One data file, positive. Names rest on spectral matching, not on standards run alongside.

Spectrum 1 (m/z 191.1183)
Mz = 72.9382; rel_int = 1138
Mz = 102.9482; rel_int = 580
Mz = 105.0710; rel_int = 1027; ann = C8H9+ (loss of C3H6N2O)
Mz = 107.0493; rel_int = 815; ann = C7H7O+ (loss of C4H8N2)
Mz = 115.0549; rel_int = 2114; ann = C9H7+ (loss of C2H8N2O)
Mz = 116.9648; rel_int = 410
Mz = 117.0571; rel_int = 1414; ann = C8H7N+•
Mz = 132.0816; rel_int = 2036; ann = C9H10N+ (loss of C2H5NO)
Mz = 133.0640; rel_int = 700
Mz = 135.0432; rel_int = 1566
Mz = 142.0631; rel_int = 497
Mz = 143.0717; rel_int = 659
Mz = 148.0764; rel_int = 1575; ann = C9H10NO+ (loss of C2H5N)
Mz = 149.0783; rel_int = 516
Mz = 159.0680; rel_int = 1455; ann = C10H9NO+•
Mz = 160.0755; rel_int = 10000; ann = C10H10NO+ (loss of CH5N)
Mz = 161.0787; rel_int = 1501
Mz = 164.9819; rel_int = 396
Assignment: Likely formula C11H14N2O ([M+H]+, ion C11H15N2O+). Likely class: Indoles and derivatives. It comes off at 0.6 min.
Chance of each structure for C11H14N2O [M+H]+: N-Methylserotonin, CNCCc1c[nH]c2ccc(O)cc12 0.41; Norpsilocin, CNCCc1c[nH]c2cccc(O)c12 0.08; something else 0.51

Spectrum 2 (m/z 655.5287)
Mz = 145.1009; rel_int = 1670; ann = C11H13+
Mz = 147.1169; rel_int = 685; ann = C11H15+
Mz = 149.1331; rel_int = 1428; ann = C11H17+
Mz = 159.1164; rel_int = 963; ann = C12H15+
Mz = 163.1481; rel_int = 652; ann = C12H19+
Mz = 199.1481; rel_int = 807; ann = C15H19+
Mz = 201.1656; rel_int = 864
Mz = 215.1791; rel_int = 863; ann = C16H23+
Mz = 227.1433; rel_int = 920; ann = C16H19O+
Mz = 227.1816; rel_int = 703
Mz = 245.1534; rel_int = 1503; ann = C16H21O2+
Mz = 309.2582; rel_int = 6479; ann = C23H33+
Mz = 310.2628; rel_int = 1584
Mz = 337.2536; rel_int = 2411; ann = C24H33O+
Mz = 338.2564; rel_int = 841
Mz = 355.2635; rel_int = 10000; ann = C24H35O2+
Mz = 356.2674; rel_int = 3286
Mz = 357.2737; rel_int = 742
Assignment: Likely formula C42H70O5 ([M+H]+, ion C42H71O5+). Likely class: Steroids and steroid derivatives. It comes off at 8.3 min.
Chance of each structure for C42H70O5 [M+H]+: 12-keto lithocholic acid-oleic acid, CCCCCCCCC=CCCCCCCCC(=O)OC1CCC2(C)C(CCC3C2CC(=O)C2(C)C(C(C)CCC(=O)O)CCC32)C1 (in silico) 0.19; something else 0.81

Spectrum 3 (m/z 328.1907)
Mz = 91.0559; rel_int = 420
Mz = 103.0541; rel_int = 1453; ann = C8H7+
Mz = 126.9699; rel_int = 511
Mz = 131.0494; rel_int = 10000; ann = C9H7O+
Mz = 151.0762; rel_int = 1271; ann = C9H11O2+
Mz = 152.1040; rel_int = 517
Mz = 161.0596; rel_int = 1508; ann = C10H9O2+
Mz = 167.1300; rel_int = 409
Mz = 203.1084; rel_int = 463
Mz = 245.8822; rel_int = 441
Assignment: Ion formula C20H26NO3+; adduct and structure open. Likely class: Benzodioxoles. It comes off at 4.7 min.

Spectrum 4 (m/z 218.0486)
Mz = 84.0808; rel_int = 354
Mz = 93.0575; rel_int = 518
Mz = 94.0661; rel_int = 212
Mz = 110.0604; rel_int = 483; ann = C6H8NO+
Mz = 119.0360; rel_int = 304
Mz = 120.0439; rel_int = 201
Mz = 121.0520; rel_int = 2096; ann = C7H7NO+•
Mz = 122.0597; rel_int = 1066; ann = C7H8NO+ (loss of CH4O3S)
Mz = 136.0610; rel_int = 205
Mz = 138.0550; rel_int = 3171; ann = C7H8NO2+ (loss of CH4O2S)
Mz = 139.0595; rel_int = 308
Mz = 148.0614; rel_int = 3003; ann = C5H10NO4+ (loss of C3H2S)
Mz = 149.0655; rel_int = 169
Mz = 160.0620; rel_int = 229
Mz = 203.0249; rel_int = 10000; ann = C7H9NO4S+•
Mz = 204.0283; rel_int = 628
Mz = 205.0212; rel_int = 271
Mz = 218.0473; rel_int = 1215; ann = C8H12NO4S+ precursor
Assignment: Likely formula C8H11NO4S ([M+H]+, ion C8H12NO4S+). It comes off at 0.4 min.
Chance of each structure for C8H11NO4S [M+H]+: 4-amino-5-methoxy-2-methylbenzenesulfonic acid, COc1cc(S(=O)(=O)O)c(C)cc1N 0.28; 4-methoxy-3-(methylamino)benzenesulfonic acid, CNc1cc(S(=O)(=O)O)ccc1OC 0.08; something else 0.64

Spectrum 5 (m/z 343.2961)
Mz = 81.0700; rel_int = 105; ann = C6H9+
Mz = 85.1018; rel_int = 130; ann = C6H13+
Mz = 95.0862; rel_int = 143; ann = C7H11+
Mz = 109.1024; rel_int = 228; ann = C8H13+
Mz = 131.0845; rel_int = 112
Mz = 137.0601; rel_int = 229
Mz = 151.0397; rel_int = 1545
Mz = 152.0452; rel_int = 103
Mz = 159.0810; rel_int = 303
Mz = 183.1750; rel_int = 792; ann = C12H23O+
Mz = 184.1784; rel_int = 113
Mz = 191.1056; rel_int = 215
Mz = 204.0775; rel_int = 132
Mz = 240.2325; rel_int = 10000; ann = C15H30NO+
Mz = 241.2356; rel_int = 1516
Mz = 242.2385; rel_int = 143
Mz = 310.1184; rel_int = 131
Assignment: [M+H]+ of C19H38N2O3. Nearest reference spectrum Lauramidopropyl betaine, CCCCCCCCCCCC(=O)NCCC[N+](C)(C)CC(=O)[O-]; the fit is partial, so an isomer is as likely. Chain isomers are possible. (Organic acids and derivatives > Carboxylic acids and derivatives). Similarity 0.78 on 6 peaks. It comes off at 3.6 min.

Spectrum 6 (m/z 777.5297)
Mz = 147.1172; rel_int = 261
Mz = 309.2576; rel_int = 430; ann = C23H33+
Mz = 325.2533; rel_int = 3972; ann = C23H33O+
Mz = 326.2565; rel_int = 1032
Mz = 327.2656; rel_int = 229
Mz = 335.2376; rel_int = 466; ann = C24H31O+
Mz = 337.2521; rel_int = 196
Mz = 353.2486; rel_int = 1677; ann = C24H33O2+
Mz = 354.2513; rel_int = 452
Mz = 355.2636; rel_int = 895; ann = C24H35O2+
Mz = 356.2665; rel_int = 203
Mz = 371.2585; rel_int = 10000; ann = C24H35O3+
Mz = 372.2619; rel_int = 2910
Mz = 373.2723; rel_int = 1276
Mz = 374.2773; rel_int = 249
Mz = 389.2691; rel_int = 1520; ann = C24H37O4+
Mz = 390.2715; rel_int = 432
Mz = 391.2833; rel_int = 424
Assignment: Ion formula C48H73O8+; adduct and structure open. Likely class: Steroids and steroid derivatives. It comes off at 4.1 min.

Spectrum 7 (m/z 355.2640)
Mz = 95.0865; rel_int = 1838; ann = C7H11+
Mz = 105.0705; rel_int = 1843; ann = C8H9+
Mz = 107.0856; rel_int = 2482; ann = C8H11+
Mz = 119.0856; rel_int = 2678; ann = C9H11+
Mz = 133.0998; rel_int = 1812
Mz = 135.1181; rel_int = 2566; ann = C10H15+
Mz = 145.1022; rel_int = 8203; ann = C11H13+
Mz = 147.1176; rel_int = 2622; ann = C11H15+
Mz = 149.1333; rel_int = 4866; ann = C11H17+
Mz = 159.1148; rel_int = 2856
Mz = 161.1333; rel_int = 3572; ann = C12H17+
Mz = 187.1485; rel_int = 1760; ann = C14H19+
Mz = 199.1506; rel_int = 2798
Mz = 201.1625; rel_int = 3672
Mz = 215.1819; rel_int = 2788
Mz = 227.1784; rel_int = 1770
Mz = 309.2592; rel_int = 10000; ann = C23H33+ (loss of CH2O2)
Mz = 355.2642; rel_int = 4092; ann = C24H35O2+ precursor
Assignment: Ion formula C24H35O2+; adduct and structure open. Likely class: Steroids and steroid derivatives. Possibly formed in the source. It comes off at 4.0 min.

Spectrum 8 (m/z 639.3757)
Mz = 180.1024; rel_int = 1497; ann = C10H14NO2+
Mz = 218.1183; rel_int = 740; ann = C13H16NO2+
Mz = 299.1379; rel_int = 525
Mz = 301.1544; rel_int = 1276; ann = C17H21N2O3+
Mz = 343.1683; rel_int = 1183; ann = C22H21N3O+•
Mz = 344.1730; rel_int = 3376; ann = C19H24N2O4+•
Mz = 345.1747; rel_int = 614
Mz = 359.1610; rel_int = 649; ann = C19H23N2O5+
Mz = 387.1914; rel_int = 894; ann = C21H27N2O5+
Mz = 466.2358; rel_int = 2482
Mz = 467.2401; rel_int = 1185
Mz = 468.2492; rel_int = 10000; ann = C26H34N3O5+
Mz = 469.2526; rel_int = 3735
Mz = 512.2753; rel_int = 675; ann = C28H38N3O6+
Mz = 513.2812; rel_int = 520
Mz = 591.3160; rel_int = 956
Mz = 593.3337; rel_int = 6626; ann = C33H45N4O6+ (loss of C2H6O)
Mz = 594.3373; rel_int = 2947
Assignment: Likely formula C35H50N4O7 ([M+H]+, ion C35H51N4O7+). Likely class: Tetrapyrroles and derivatives. It comes off at 3.0 min.

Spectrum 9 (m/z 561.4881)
Mz = 83.0855; rel_int = 4011; ann = C6H11+
Mz = 95.0859; rel_int = 5347; ann = C7H11+
Mz = 97.1013; rel_int = 6123; ann = C7H13+
Mz = 109.1013; rel_int = 4961; ann = C8H13+
Mz = 121.1013; rel_int = 3269; ann = C9H13+
Mz = 123.1169; rel_int = 3572; ann = C9H15+
Mz = 133.1014; rel_int = 5127; ann = C10H13+
Mz = 135.1170; rel_int = 3794; ann = C10H15+
Mz = 147.1168; rel_int = 5859; ann = C11H15+
Mz = 149.1324; rel_int = 3499; ann = C11H17+
Mz = 151.1124; rel_int = 3213; ann = C10H15O+
Mz = 161.1324; rel_int = 5503; ann = C12H17+
Mz = 163.1483; rel_int = 3772; ann = C12H19+
Mz = 175.1485; rel_int = 4209; ann = C13H19+
Mz = 179.1436; rel_int = 3462; ann = C12H19O+
Mz = 245.2265; rel_int = 10000; ann = C18H29+
Mz = 263.2375; rel_int = 9639; ann = C18H31O+
Mz = 561.4878; rel_int = 8550; ann = C36H65O4+ precursor
Assignment: Ion formula C36H65O4+; adduct and structure open. Likely class: Fatty Acyls. It comes off at 6.6 min.

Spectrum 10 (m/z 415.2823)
Mz = 109.1016; rel_int = 1886; ann = C8H13+
Mz = 119.0861; rel_int = 2007; ann = C9H11+
Mz = 121.1017; rel_int = 1993; ann = C9H13+
Mz = 133.1013; rel_int = 2372; ann = C10H13+
Mz = 135.1172; rel_int = 1986; ann = C10H15+
Mz = 147.1184; rel_int = 2720
Mz = 149.1328; rel_int = 1923; ann = C11H17+
Mz = 161.1331; rel_int = 1719; ann = C12H17+
Mz = 175.1485; rel_int = 1661; ann = C13H19+
Mz = 201.1631; rel_int = 1421
Mz = 215.1817; rel_int = 1567
Mz = 261.1870; rel_int = 1531
Mz = 357.2802; rel_int = 8564; ann = C24H37O2+ (loss of H3NaO2)
Mz = 358.2815; rel_int = 3240
Mz = 381.3149; rel_int = 1270
Mz = 397.2716; rel_int = 1320; ann = C24H38NaO3+ (loss of H2O)
Mz = 413.2664; rel_int = 1853
Mz = 415.2841; rel_int = 10000; ann = C24H40NaO4+ precursor
Assignment: Ion formula C24H40NaO4+; adduct and structure open. Likely class: Steroids and steroid derivatives. Possibly formed in the source. It comes off at 3.9 min.

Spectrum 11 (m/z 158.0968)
Mz = 91.0559; rel_int = 477
Mz = 107.0502; rel_int = 436
Mz = 108.0223; rel_int = 315
Mz = 115.0549; rel_int = 1030; ann = C9H7+ (loss of C2H5N)
Mz = 117.0591; rel_int = 1730
Mz = 129.0709; rel_int = 334
Mz = 130.0651; rel_int = 923; ann = C9H8N+ (loss of C2H4)
Mz = 132.0733; rel_int = 293
Mz = 141.0658; rel_int = 421
Mz = 142.0660; rel_int = 1217; ann = C10H8N+ (loss of CH4)
Mz = 143.0735; rel_int = 10000; ann = C10H9N+•
Mz = 144.0756; rel_int = 1030
Mz = 158.0955; rel_int = 1078; ann = C11H12N+ precursor
Assignment: Ion formula C11H12N+; adduct and structure open. Possibly formed in the source. It comes off at 2.3 min.

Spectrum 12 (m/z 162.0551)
Mz = 65.0395; rel_int = 290
Mz = 79.0531; rel_int = 337
Mz = 89.0389; rel_int = 4426; ann = C7H5+ (loss of C2H3NO2)
Mz = 90.0397; rel_int = 421
Mz = 91.0543; rel_int = 571; ann = C7H7+ (loss of C2HNO2)
Mz = 105.0588; rel_int = 312
Mz = 106.0653; rel_int = 577; ann = C7H8N+ (loss of C2O2)
Mz = 107.0492; rel_int = 1216; ann = C7H7O+ (loss of C2HNO)
Mz = 115.0449; rel_int = 312
Mz = 116.0497; rel_int = 10000; ann = C8H6N+ (loss of CH2O2)
Mz = 117.0559; rel_int = 2002
Mz = 133.0515; rel_int = 842
Mz = 134.0603; rel_int = 2839; ann = C8H8NO+ (loss of CO)
Mz = 143.0008; rel_int = 318
Mz = 144.0448; rel_int = 4460; ann = C9H6NO+ (loss of H2O)
Mz = 145.0523; rel_int = 1045; ann = C9H7NO+•
Mz = 148.0044; rel_int = 714
Mz = 162.0548; rel_int = 1940; ann = C9H8NO2+ precursor
Assignment: Ion formula C9H8NO2+; adduct and structure open. Likely class: Quinolines and derivatives. Possibly formed in the source. It comes off at 2.2 min.

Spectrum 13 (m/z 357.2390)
Mz = 84.0813; rel_int = 10000; ann = C5H10N+
Mz = 85.0846; rel_int = 1005
Mz = 129.1022; rel_int = 1740; ann = C6H13N2O+
Mz = 130.0867; rel_int = 7168; ann = C6H12NO2+
Mz = 131.0883; rel_int = 657
Mz = 133.1008; rel_int = 585; ann = C10H13+
Mz = 137.0597; rel_int = 526; ann = C8H9O2+
Mz = 147.1155; rel_int = 2308
Mz = 151.0396; rel_int = 1307; ann = C8H7O3+
Mz = 151.0757; rel_int = 590; ann = C9H11O2+
Mz = 193.1216; rel_int = 857
Mz = 248.2032; rel_int = 722
Mz = 258.1853; rel_int = 615; ann = C17H24NO+ (loss of CH9NO4)
Mz = 275.2124; rel_int = 2250; ann = C17H27N2O+ (loss of CH6O4)
Mz = 276.2115; rel_int = 641
Mz = 293.2230; rel_int = 3032; ann = C17H29N2O2+ (loss of CH2O2 + H2O)
Mz = 294.2224; rel_int = 697
Mz = 321.2170; rel_int = 834; ann = C18H29N2O3+ (loss of 2 H2O)
Assignment: Likely formula C18H32N2O5 ([M+H]+, ion C18H33N2O5+). Likely class: Carboxylic acids and derivatives. It comes off at 3.0 min.

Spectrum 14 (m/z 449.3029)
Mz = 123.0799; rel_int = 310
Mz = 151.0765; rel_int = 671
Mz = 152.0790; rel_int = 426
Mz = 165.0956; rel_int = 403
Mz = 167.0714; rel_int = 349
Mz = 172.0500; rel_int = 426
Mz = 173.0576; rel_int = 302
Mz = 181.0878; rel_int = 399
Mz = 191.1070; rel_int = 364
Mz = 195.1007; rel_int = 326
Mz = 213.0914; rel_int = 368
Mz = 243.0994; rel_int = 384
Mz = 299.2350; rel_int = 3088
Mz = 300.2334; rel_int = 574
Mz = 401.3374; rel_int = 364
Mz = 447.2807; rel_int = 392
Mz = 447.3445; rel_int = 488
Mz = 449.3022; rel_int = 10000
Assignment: No annotation. It comes off at 7.0 min.

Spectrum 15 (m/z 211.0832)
Mz = 83.0598; rel_int = 941; ann = C4H7N2+
Mz = 84.9608; rel_int = 1663
Mz = 85.0402; rel_int = 1027; ann = C3H5N2O+
Mz = 86.0440; rel_int = 583
Mz = 111.0424; rel_int = 731
Mz = 126.0662; rel_int = 7393; ann = C5H8N3O+ (loss of C3H3NO2)
Mz = 134.0600; rel_int = 626
Mz = 137.0472; rel_int = 931
Mz = 139.0372; rel_int = 4927; ann = C5H5N3O2+•
Mz = 151.0615; rel_int = 1390; ann = C6H7N4O+ (loss of C2H4O2)
Mz = 152.0691; rel_int = 822
Mz = 153.0528; rel_int = 1027; ann = C6H7N3O2+•
Mz = 154.0611; rel_int = 10000; ann = C6H8N3O2+ (loss of C2H3NO)
Mz = 163.0349; rel_int = 712
Mz = 183.0878; rel_int = 650; ann = C7H11N4O2+ (loss of CO)
Mz = 196.0595; rel_int = 9185; ann = C7H8N4O3+•
Mz = 197.0625; rel_int = 807
Mz = 211.0829; rel_int = 9595; ann = C8H11N4O3+ precursor
Assignment: C8H10N4O3, seen as [M+H]+. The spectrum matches 1,3,7-trimethyluric acid, Cn1c(=O)c2c(nc(O)n2C)n(C)c1=O (MSI level 2). No standard was run, so an isomer is possible. Class: Imidazopyrimidines. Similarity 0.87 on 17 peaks. It comes off at 2.1 min.

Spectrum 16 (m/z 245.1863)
Mz = 79.0548; rel_int = 991; ann = C6H7+
Mz = 81.0708; rel_int = 2920; ann = C6H9+
Mz = 84.0811; rel_int = 1992; ann = C5H10N+
Mz = 85.0857; rel_int = 625
Mz = 86.0972; rel_int = 1812; ann = C5H12N+
Mz = 95.0847; rel_int = 1176
Mz = 102.0918; rel_int = 10000; ann = C5H12NO+
Mz = 103.0946; rel_int = 917
Mz = 120.0798; rel_int = 478
Mz = 123.1167; rel_int = 4749; ann = C9H15+
Mz = 128.1082; rel_int = 664; ann = C7H14NO+
Mz = 151.0391; rel_int = 568
Mz = 184.1699; rel_int = 793; ann = C11H22NO+ (loss of CH3NO2)
Mz = 190.0181; rel_int = 461
Mz = 197.1084; rel_int = 456
Assignment: Likely formula C12H24N2O3 ([M+H]+, ion C12H25N2O3+). It comes off at 2.3 min.

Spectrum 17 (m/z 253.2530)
Mz = 67.0539; rel_int = 1600; ann = C5H7+
Mz = 71.0864; rel_int = 2101; ann = C5H11+
Mz = 72.0901; rel_int = 575
Mz = 79.0562; rel_int = 810
Mz = 81.0703; rel_int = 10000; ann = C6H9+
Mz = 82.0734; rel_int = 1193
Mz = 83.0850; rel_int = 507; ann = C6H11+
Mz = 95.0861; rel_int = 4604; ann = C7H11+
Mz = 97.1014; rel_int = 1527; ann = C7H13+
Mz = 109.1012; rel_int = 2744; ann = C8H13+
Mz = 123.1168; rel_int = 3733; ann = C9H15+
Mz = 137.1316; rel_int = 822
Mz = 141.1278; rel_int = 3120; ann = C9H17O+
Mz = 154.9653; rel_int = 500
Mz = 169.1580; rel_int = 661
Mz = 235.2419; rel_int = 532; ann = C17H31+ (loss of H2O)
Assignment: Ion formula C17H33O+; adduct and structure open. It comes off at 5.8 min.

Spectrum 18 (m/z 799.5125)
Mz = 408.2428; rel_int = 102
Mz = 411.2513; rel_int = 10000; ann = C24H36NaO4+
Mz = 412.2548; rel_int = 2676
Mz = 413.2642; rel_int = 1146
Mz = 414.2693; rel_int = 200
Mz = 426.2529; rel_int = 107
Mz = 429.2612; rel_int = 126
Assignment: Ion formula C48H72NaO8+; adduct and structure open. Likely class: Steroids and steroid derivatives. It comes off at 4.1 min.

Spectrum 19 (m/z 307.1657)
Mz = 95.0862; rel_int = 1434; ann = C7H11+
Mz = 108.0449; rel_int = 3311; ann = C6H6NO+
Mz = 122.0603; rel_int = 10000; ann = C7H8NO+
Mz = 124.0753; rel_int = 1650; ann = C7H10NO+
Mz = 136.0756; rel_int = 2418; ann = C8H10NO+
Mz = 138.0915; rel_int = 6177; ann = C8H12NO+
Mz = 140.1070; rel_int = 2554; ann = C8H14NO+
Mz = 150.0550; rel_int = 6621; ann = C8H8NO2+
Mz = 160.0754; rel_int = 2096; ann = C10H10NO+
Mz = 164.0709; rel_int = 3337; ann = C9H10NO2+
Mz = 174.0911; rel_int = 1742; ann = C11H12NO+
Mz = 180.1019; rel_int = 4243; ann = C10H14NO2+
Mz = 202.1235; rel_int = 2122; ann = C13H16NO+
Mz = 216.1375; rel_int = 1997
Mz = 230.1182; rel_int = 2634; ann = C14H16NO2+ (loss of C2H7NO2)
Mz = 244.1337; rel_int = 2781; ann = C15H18NO2+ (loss of CH5NO2)
Mz = 272.1276; rel_int = 1810
Mz = 289.1545; rel_int = 2091; ann = C16H21N2O3+ (loss of H2O)
Assignment: Ion formula C16H23N2O4+; adduct and structure open. It comes off at 2.8 min.

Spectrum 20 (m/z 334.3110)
Mz = 79.0554; rel_int = 474; ann = C6H7+
Mz = 81.0693; rel_int = 1160; ann = C6H9+
Mz = 91.0549; rel_int = 324; ann = C7H7+
Mz = 93.0710; rel_int = 552; ann = C7H9+
Mz = 95.0859; rel_int = 1713; ann = C7H11+
Mz = 98.0620; rel_int = 1163
Mz = 107.0851; rel_int = 552; ann = C8H11+
Mz = 109.1021; rel_int = 1765; ann = C8H13+
Mz = 121.1017; rel_int = 564; ann = C9H13+
Mz = 126.0954; rel_int = 412
Mz = 142.1219; rel_int = 354
Mz = 154.1228; rel_int = 766; ann = C9H16NO+
Mz = 161.0960; rel_int = 345; ann = C11H13O+
Mz = 166.1217; rel_int = 447
Mz = 210.1836; rel_int = 327
Mz = 278.2472; rel_int = 476
Mz = 332.2941; rel_int = 1394
Mz = 334.3105; rel_int = 10000; ann = C22H40NO+ precursor
Assignment: Ion formula C22H40NO+; adduct and structure open. It comes off at 7.2 min.
